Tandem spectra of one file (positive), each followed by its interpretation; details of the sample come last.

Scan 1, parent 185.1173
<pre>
85.0649 501 (C5H9O+ (C5H8O2 lost))
97.0650 224 (C6H9O+ (C4H8O2 lost))
107.0857 290 (C8H11+ (C2H6O3 lost))
109.0649 361 (C7H9O+ (C3H8O2 lost))
111.0806 277 (C7H11O+ (C3H6O2 lost))
121.0651 316 (C8H9O+ (C2H8O2 lost))
125.0597 999 (C7H9O2+ (C3H8O lost))
125.0963 217 (C8H13O+ (C2H4O2 lost))
149.0603 250
167.1066 367 (C10H15O2+ (H2O lost))
</pre>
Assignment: Likely formula C10H16O3 ([M+H]+, ion C10H17O3+). RT = 60 s

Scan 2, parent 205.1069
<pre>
79.0544 52 (C6H7+ (C3H10O5 lost))
81.0701 158 (C6H9+ (C3H8O5 lost))
95.0855 241 (C7H11+ (C2H6O5 lost))
105.0701 147 (C8H9+ (CH8O5 lost))
123.0805 999 (C8H11O+ (CH6O4 lost))
141.0919 184 (C8H13O2+ (CH2O2 + H2O lost))
146.0604 65
151.0755 611 (C9H11O2+ (3 H2O lost))
169.0859 261 (C9H13O3+ (2 H2O lost))
187.0962 210 (C9H15O4+ (H2O lost))
</pre>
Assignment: Likely formula C9H16O5 ([M+H]+, ion C9H17O5+). RT = 88 s.
Structure candidates for C9H16O5 [M+H]+, most likely first: 4-hydroxynonanedioic acid, O=C(O)CCCCC(O)CCC(=O)O: 0.15; 3-hydroxynonanedioic acid, O=C(O)CCCCCC(O)CC(=O)O (in silico): 0.08; 2-hydroxynonanedioic acid, O=C(O)CCCCCCC(O)C(=O)O: 0.07; not listed: 0.70

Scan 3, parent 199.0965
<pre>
93.0700 265 (C7H9+ (C3H6O4 lost))
95.0492 929 (C6H7O+ (C4H8O3 lost))
97.0648 213 (C6H9O+ (C4H6O3 lost))
99.0441 433 (C5H7O2+ (C5H8O2 lost))
111.0804 271 (C7H11O+ (C3H4O3 lost))
135.0804 590 (C9H11O+ (CH2O2 + H2O lost))
139.0753 275 (C8H11O2+ (C2H4O2 lost))
153.0911 239 (C9H13O2+ (CH2O2 lost))
163.0756 525 (C10H11O2+ (2 H2O lost))
181.0860 999 (C10H13O3+ (H2O lost))
</pre>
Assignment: Composition C10H15O4+; not identified further. RT = 110 s

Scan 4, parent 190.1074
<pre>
81.0700 109 (C6H9+ (C2H7NO4 lost))
109.0649 162 (C7H9O+ (CH7NO3 lost))
111.0442 72 (C6H7O2+ (C2H9NO2 lost))
127.0754 140 (C7H11O2+ (CH5NO2 lost))
137.0599 999 (C8H9O2+ (2 H2O + NH3 lost))
155.0705 383 (C8H11O3+ (H2O + NH3 lost))
173.0810 898 (C8H13O4+ (NH3 lost))
</pre>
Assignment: Composition C8H16NO4+; not identified further. RT = 65 s

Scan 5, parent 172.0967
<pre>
72.0812 999 (C4H10N+ (C4H4O3 lost))
78.9744 68
89.9403 76
95.0494 107 (C6H7O+ (C2H7NO2 lost))
96.0528 111
108.0895 92
130.9664 142
144.1022 488 (C7H14NO2+ (CO lost))
148.9772 289
172.0959 195 (precursor)
</pre>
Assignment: Composition C8H14NO3+; not identified further. RT = 81 s

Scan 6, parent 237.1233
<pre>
69.9331 43
84.0806 52 (C5H10N+ (C7H7NO3 lost))
95.0492 57 (C6H7O+ (C6H10N2O2 lost))
120.0809 764 (C8H10N+ (C4H7NO3 lost))
136.0754 75 (C8H10NO+ (C4H7NO2 lost))
146.9495 49
166.0864 999 (C9H12NO2+ (C3H5NO lost))
173.0960 46
177.0896 186
191.1184 67 (C11H15N2O+ (CH2O2 lost))
</pre>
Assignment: Composition C12H17N2O3+; not identified further. Likely class: Carboxylic acids and derivatives. RT = 56 s

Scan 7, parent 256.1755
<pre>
89.0598 999 (C4H9O2+ (piece *CCOCCO))
133.0861 590 (C6H13O3+ (piece *CCOCCOCCO))
151.0966 42 (C6H15O4+ (piece *OCCOCCOCCO))
177.1122 93 (C8H17O4+ (piece *CCOCCOCCOCCO))
195.1229 45 (C8H19O5+ (piece *OCCOCCOCCOCCO))
239.1492 533 (C10H23O6+ (NH3 lost))
</pre>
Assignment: pentaethylene glycol, OCCOCCOCCOCCOCCO; C10H22O6, [M+NH4]+. No standard was run. RT = 51 s.
Structure candidates for C10H22O6 [M+NH4]+, most likely first: pentaethylene glycol, OCCOCCOCCOCCOCCO: 0.91; not listed: 0.09

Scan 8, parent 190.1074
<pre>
53.8963 54
72.0811 999 (C4H10N+ (C4H6O4 lost))
91.8894 85
112.1122 87 (C7H14N+ (CH2O4 lost))
118.0862 82 (C5H12NO2+ (C3H4O2 lost))
120.1006 69
130.1228 144
144.1020 866 (C7H14NO2+ (CH2O2 lost))
190.1072 98 (precursor)
</pre>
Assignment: Composition C8H16NO4+; not identified further. Likely class: Carboxylic acids and derivatives. RT = 95 s

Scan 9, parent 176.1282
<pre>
70.0656 64
81.0701 153 (C6H9+ (C2H9NO3 lost))
85.0286 52 (C4H5O2+ (C4H13NO lost))
95.0856 174 (C7H11+ (CH7NO3 lost))
97.0650 157 (C6H9O+ (C2H9NO2 lost))
113.0708 50
123.0805 280 (C8H11O+ (2 H2O + NH3 lost))
125.0025 48
141.0911 999 (C8H13O2+ (H2O + NH3 lost))
159.0766 54
</pre>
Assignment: Composition C8H18NO3+; not identified further. RT = 75 s

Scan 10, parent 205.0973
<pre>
118.0652 81 (C8H8N+ (C3H5NO2 lost))
132.0809 47 (C9H10N+ (C2H3NO2 lost))
144.0809 125 (C10H10N+ (CH3NO2 lost))
146.0601 805 (C9H8NO+ (C2H5NO lost))
159.0918 85 (C10H11N2+ (CH2O2 lost))
170.0602 47 (C11H8NO+ (H2O + NH3 lost))
188.0707 999 (C11H10NO2+ (NH3 lost))
</pre>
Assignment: Putatively Tryptophan (C11H12N2O2, [M+H]+): NC(Cc1c[nH]c2ccccc12)C(=O)O The spectrum does not separate it from O=C(O)CNCc1c[nH]c2ccccc12. (Organoheterocyclic compounds / Indoles and derivatives). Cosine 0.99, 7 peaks. RT = 60 s

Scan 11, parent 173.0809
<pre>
81.0701 466 (C6H9+ (C2H4O4 lost))
85.0650 123 (C5H9O+ (C3H4O3 lost))
97.0650 147 (C6H9O+ (C2H4O3 lost))
99.0443 144 (C5H7O2+ (C3H6O2 lost))
109.0650 648 (C7H9O+ (CH2O2 + H2O lost))
111.0441 273 (C6H7O2+ (C2H6O2 lost))
127.0754 348 (C7H11O2+ (CH2O2 lost))
137.0598 999 (C8H9O2+ (2 H2O lost))
155.0705 253 (C8H11O3+ (H2O lost))
173.0814 230 (precursor)
</pre>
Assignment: Composition C8H13O4+; not identified further. RT = 65 s

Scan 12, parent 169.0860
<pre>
79.0545 112 (C6H7+ (C3H6O3 lost))
81.0701 222 (C6H9+ (C3H4O3 lost))
95.0856 345 (C7H11+ (C2H2O3 lost))
109.0286 427 (C6H5O2+ (C3H8O lost))
109.0649 620 (C7H9O+ (C2H4O2 lost))
111.0442 307 (C6H7O2+ (C3H6O lost))
123.0805 576 (C8H11O+ (CH2O2 lost))
126.0312 207 (C6H6O3+•)
141.0547 999 (C7H9O3+ (C2H4 lost))
151.0756 237 (C9H11O2+ (H2O lost))
</pre>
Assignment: Composition C9H13O3+; not identified further. May be an in-source fragment. RT = 91 s

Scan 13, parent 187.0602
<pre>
81.0701 270 (C6H9+ (C2H2O5 lost))
95.0855 144
113.0233 126 (C5H5O3+ (C3H6O2 lost))
123.0806 301
127.0392 521 (C6H7O3+ (C2H4O2 lost))
127.0755 156
141.0549 161 (C7H9O3+ (CH2O2 lost))
141.0910 120
151.0758 132
155.0341 999 (C7H7O4+ (CH4O lost))
</pre>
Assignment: Likely formula C8H10O5 ([M+H]+, ion C8H11O5+). RT = 96 s.
Structure candidates for C8H10O5 [M+H]+, most likely first: methyl 2-(3-methoxy-5-oxo-2H-furan-2-yl)acetate, COC(=O)CC1OC(=O)C=C1OC: 0.18; not listed: 0.82

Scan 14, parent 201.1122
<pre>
95.0856 129 (C7H11+ (C3H6O4 lost))
99.0442 999 (C5H7O2+ (C5H10O2 lost))
123.0805 173 (C8H11O+ (C2H6O3 lost))
125.0599 143 (C7H9O2+ (C3H8O2 lost))
127.0754 183 (C7H11O2+ (C3H6O2 lost))
137.0962 223 (C9H13O+ (CH2O2 + H2O lost))
141.0912 126 (C8H13O2+ (C2H4O2 lost))
155.1068 277 (C9H15O2+ (CH2O2 lost))
165.0913 294 (C10H13O2+ (2 H2O lost))
183.1018 491 (C10H15O3+ (H2O lost))
</pre>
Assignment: Likely formula C10H16O4 ([M+H]+, ion C10H17O4+). RT = 87 s.
Structure candidates for C10H16O4 [M+H]+, most likely first: 6,9-dioxo-decanoic acid, CC(=O)CCC(=O)CCCCC(=O)O: 0.31; not listed: 0.69

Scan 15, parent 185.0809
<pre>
85.0650 185
93.0701 100 (C7H9+ (C2H4O4 lost))
97.0649 124 (C6H9O+ (C3H4O3 lost))
107.0857 107
109.0648 150 (C7H9O+ (C2H4O3 lost))
111.0807 166 (C7H11O+ (C2H2O3 lost))
121.0649 186 (C8H9O+ (CH2O2 + H2O lost))
125.0598 999 (C7H9O2+ (C2H4O2 lost))
139.0755 238 (C8H11O2+ (CH2O2 lost))
167.1067 96
</pre>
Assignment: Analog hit: Hydroxyphenyllactic acid | O=C(O)C(O)Cc1ccc(O)cc1 | [M+H]+ | delta +2.0157 | +H2. Formula C9H12O4, [M+H]+. The scaffold is a hypothesis. RT = 54 s

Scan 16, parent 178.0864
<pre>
117.0579 24
132.0811 145 (C9H10N+ (CH2O2 lost))
134.0962 124 (C9H12N+ (CO2 lost))
160.0760 598 (C10H10NO+ (H2O lost))
178.0864 999 (precursor)
</pre>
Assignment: Likely formula C10H11NO2 ([M+H]+, ion C10H12NO2+). RT = 97 s.
Structure candidates for C10H11NO2 [M+H]+, most likely first: CN1CC23CC1C=CC2=CC(=O)O3: 0.06; 3-(methylaminomethyl)-3H-2-benzofuran-1-one, CNCC1OC(=O)c2ccccc21: 0.06; not listed: 0.88

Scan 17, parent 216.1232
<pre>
95.0496 102 (C6H7O+ (C4H11NO3 lost))
99.0442 103 (C5H7O2+ (C5H11NO2 lost))
111.0809 92 (C7H11O+ (C3H7NO3 lost))
135.0809 65 (C9H11O+ (CH7NO3 lost))
139.0753 110 (C8H11O2+ (C2H7NO2 lost))
153.0918 84 (C9H13O2+ (CH5NO2 lost))
163.0754 117 (C10H11O2+ (2 H2O + NH3 lost))
181.0860 999 (C10H13O3+ (H2O + NH3 lost))
199.0966 368 (C10H15O4+ (NH3 lost))
</pre>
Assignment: Composition C10H18NO4+; not identified further. RT = 109 s

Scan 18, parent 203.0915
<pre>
79.0546 45 (C6H7+ (C3H8O5 lost))
83.0858 52 (C6H11+ (C3H4O5 lost))
93.0700 161 (C7H9+ (C2H6O5 lost))
107.0858 60 (C8H11+ (CH4O5 lost))
111.0805 193 (C7H11O+ (C2H4O4 lost))
121.0646 48 (C8H9O+ (CH6O4 lost))
121.1014 60
125.0961 47 (C8H13O+ (CH2O4 lost))
139.0755 999 (C8H11O2+ (CH2O2 + H2O lost))
167.0705 244 (C9H11O3+ (2 H2O lost))
</pre>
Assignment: Likely formula C9H14O5 ([M+H]+, ion C9H15O5+). RT = 111 s

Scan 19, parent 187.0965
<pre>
79.0545 90 (C6H7+ (C3H8O4 lost))
81.0701 239 (C6H9+ (C3H6O4 lost))
95.0857 371 (C7H11+ (C2H4O4 lost))
105.0699 110 (C8H9+ (CH6O4 lost))
123.0806 999 (C8H11O+ (CH2O2 + H2O lost))
127.0389 179 (C6H7O3+ (C3H8O lost))
141.0911 143 (C8H13O2+ (CH2O2 lost))
151.0756 383 (C9H11O2+ (2 H2O lost))
155.0341 340
169.0861 130 (C9H13O3+ (H2O lost))
</pre>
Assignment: Composition C9H15O4+; not identified further. RT = 91 s

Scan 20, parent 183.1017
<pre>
93.0700 413 (C7H9+ (C3H6O3 lost))
95.0856 374 (C7H11+ (C3H4O3 lost))
97.0649 461 (C6H9O+ (C4H6O2 lost))
99.0442 595 (C5H7O2+ (C5H8O lost))
123.0805 627 (C8H11O+ (C2H4O2 lost))
125.0598 999 (C7H9O2+ (C3H6O lost))
137.0962 610 (C9H13O+ (CH2O2 lost))
147.0806 256 (C10H11O+ (2 H2O lost))
165.0912 781 (C10H13O2+ (H2O lost))
183.1017 358 (precursor)
</pre>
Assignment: Composition C10H15O3+; not identified further. RT = 93 s

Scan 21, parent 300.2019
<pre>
89.0598 999 (C4H9O2+ (piece *CCOCCO))
133.0860 489 (C6H13O3+ (piece *CCOCCOCCO))
177.1124 136
283.1756 276 (C12H27O7+ (NH3 lost))
</pre>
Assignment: Hexaethylene glycol, OCCOCCOCCOCCOCCOCCO; C12H26O7, [M+NH4]+. No standard was run. Likely class: Organooxygen compounds. RT = 84 s.
Structure candidates for C12H26O7 [M+NH4]+, most likely first: Hexaethylene glycol, OCCOCCOCCOCCOCCOCCO: 0.94; not listed: 0.06

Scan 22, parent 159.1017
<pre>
81.0701 219 (C6H9+ (C2H6O3 lost))
95.0856 138 (C7H11+ (CH2O2 + H2O lost))
97.0649 999 (C6H9O+ (C2H6O2 lost))
99.0805 176 (C6H11O+ (C2H4O2 lost))
113.0962 71 (C7H13O+ (CH2O2 lost))
123.0804 108 (C8H11O+ (2 H2O lost))
128.9508 45
132.0808 78
141.0911 451 (C8H13O2+ (H2O lost))
</pre>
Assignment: Likely formula C8H14O3 ([M+H]+, ion C8H15O3+). RT = 56 s

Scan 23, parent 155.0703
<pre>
67.0546 385 (C5H7+ (C3H4O3 lost))
71.0494 259 (C4H7O+ (C4H4O2 lost))
81.0701 999 (C6H9+ (C2H2O3 lost))
95.0492 413 (C6H7O+ (C2H4O2 lost))
95.0856 436
97.0648 839 (C6H9O+ (C2H2O2 lost))
99.0441 481 (C5H7O2+ (C3H4O lost))
109.0648 663 (C7H9O+ (CH2O2 lost))
111.0441 744 (C6H7O2+ (C2H4O lost))
137.0599 248 (C8H9O2+ (H2O lost))
</pre>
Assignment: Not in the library, but it fragments like 2-(hydroxymethyl)benzoic acid (O=C(O)c1ccccc1CO) offset by +2.0157 = +H2. That gives C8H10O3 ([M+H]+). Likely change: two more hydrogens (a reduced form). The formula is firmer than the structure. RT = 77 s

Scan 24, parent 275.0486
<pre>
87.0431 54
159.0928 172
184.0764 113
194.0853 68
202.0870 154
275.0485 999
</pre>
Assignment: Unassigned. RT = 95 s

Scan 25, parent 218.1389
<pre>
99.0442 314 (C5H7O2+ (C5H13NO2 lost))
123.0806 82 (C8H11O+ (C2H9NO3 lost))
125.0597 42 (C7H9O2+ (C3H11NO2 lost))
127.0754 81 (C7H11O2+ (C3H9NO2 lost))
137.0962 85 (C9H13O+ (CH7NO3 lost))
141.0912 62 (C8H13O2+ (C2H7NO2 lost))
155.1069 159 (C9H15O2+ (CH5NO2 lost))
165.0912 291 (C10H13O2+ (2 H2O + NH3 lost))
183.1017 999 (C10H15O3+ (H2O + NH3 lost))
</pre>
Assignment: Likely formula C10H16O4 ([M+NH4]+, ion C10H20NO4+). RT = 89 s.
Structure candidates for C10H16O4 [M+NH4]+, most likely first: 6,9-dioxo-decanoic acid, CC(=O)CCC(=O)CCCCC(=O)O: 0.22; not listed: 0.78

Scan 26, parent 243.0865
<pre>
95.0494 139 (C6H7O+ (C5H8O5 lost))
123.0440 186 (C7H7O2+ (C4H8O4 lost))
137.0598 174 (C8H9O2+ (C3H6O4 lost))
140.0469 619 (C7H8O3+•)
155.0704 999 (C8H11O3+ (C3H4O3 lost))
165.0547 160 (C9H9O3+ (C2H6O3 lost))
181.0497 590 (C9H9O4+ (C2H6O2 lost))
193.0496 219 (C10H9O4+ (CH6O2 lost))
207.0654 220 (C11H11O4+ (2 H2O lost))
225.0757 173 (C11H13O5+ (H2O lost))
</pre>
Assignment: Likely formula C11H14O6 ([M+H]+, ion C11H15O6+). Likely class: Organooxygen compounds. RT = 70 s.
Structure candidates for C11H14O6 [M+H]+, most likely first: 2,3-dihydroxy-1-(4-hydroxy-3,5-dimethoxyphenyl)propan-1-one, COc1cc(C(=O)C(O)CO)cc(OC)c1O: 0.48; methyl 2-hydroxy-2-(4-hydroxy-3,5-dimethoxyphenyl)acetate, COC(=O)C(O)c1cc(OC)c(O)c(OC)c1: 0.04; not listed: 0.48

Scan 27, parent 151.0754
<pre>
79.0544 73 (C6H7+ (C3H4O2 lost))
81.0700 133 (C6H9+ (C3H2O2 lost))
93.0699 110 (C7H9+ (C2H2O2 lost))
95.0856 232 (C7H11+ (C2O2 lost))
100.0246 114
105.0699 295 (C8H9+ (CH2O2 lost))
109.0649 355 (C7H9O+ (C2H2O lost))
123.0805 999 (C8H11O+ (CO lost))
128.0194 281
151.0754 233 (precursor)
</pre>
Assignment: Composition C9H11O2+; not identified further. RT = 75 s

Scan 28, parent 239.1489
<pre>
89.0598 999 (C4H9O2+ (C6H14O4 lost))
133.0860 412 (C6H13O3+ (C4H10O3 lost))
239.1486 76 (precursor)
</pre>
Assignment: Composition C10H23O6+; not identified further. Likely class: Organooxygen compounds. May be an in-source fragment. RT = 54 s

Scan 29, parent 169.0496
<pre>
81.0337 59 (C5H5O+ (C3H4O3 lost))
81.0701 83 (C6H9+ (C2O4 lost))
109.0285 313 (C6H5O2+ (C2H4O2 lost))
109.0649 142
111.0441 55 (C6H7O2+ (C2H2O2 lost))
123.0805 72
126.0312 185 (C6H6O3+•)
141.0547 999 (C7H9O3+ (CO lost))
141.0909 74
169.0497 551 (precursor)
</pre>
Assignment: Likely formula C8H8O4 ([M+H]+, ion C8H9O4+). RT = 109 s.
Structure candidates for C8H8O4 [M+H]+, most likely first: 2,6-Dimethoxyquinone, COC1=CC(=O)C=C(OC)C1=O: 0.30; 2,5-Dimethoxy-1,4-benzoquinone, COC1=CC(=O)C(OC)=CC1=O: 0.17; 4,5-dimethoxycyclohexa-3,5-diene-1,2-dione, COC1=CC(=O)C(=O)C=C1OC: 0.09; 3,5-dimethoxycyclohexa-3,5-diene-1,2-dione, COC1=CC(=O)C(=O)C(OC)=C1: 0.05; not listed: 0.39

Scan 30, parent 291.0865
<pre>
123.0442 551 (C7H7O2+ (C8H8O4 lost))
139.0391 999 (C7H7O3+ (C8H8O3 lost))
147.0437 145 (C9H7O2+ (C6H8O4 lost))
165.0548 184 (C9H9O3+ (C6H6O3 lost))
207.0648 54 (C11H11O4+ (C4H4O2 lost))
</pre>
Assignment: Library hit: epicatechin; C15H14O6; [M+H]+; Oc1cc(O)c2c(c1)OC(c1ccc(O)c(O)c1)C(O)C2. Alternative with the same formula: 3`,4,4`,5,7-Pentahydroxyflavan (Oc1cc(O)c2c(c1)OC(c1ccc(O)c(O)c1)CC2O). RT = 109 s

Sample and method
Source: Homo sapiens
Mass spectrometer: Q Exactive
Study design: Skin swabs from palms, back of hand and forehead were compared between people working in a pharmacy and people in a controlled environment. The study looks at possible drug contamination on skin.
This injection: material: skin swab
Title: Pharm vs Control Skin study
Accession: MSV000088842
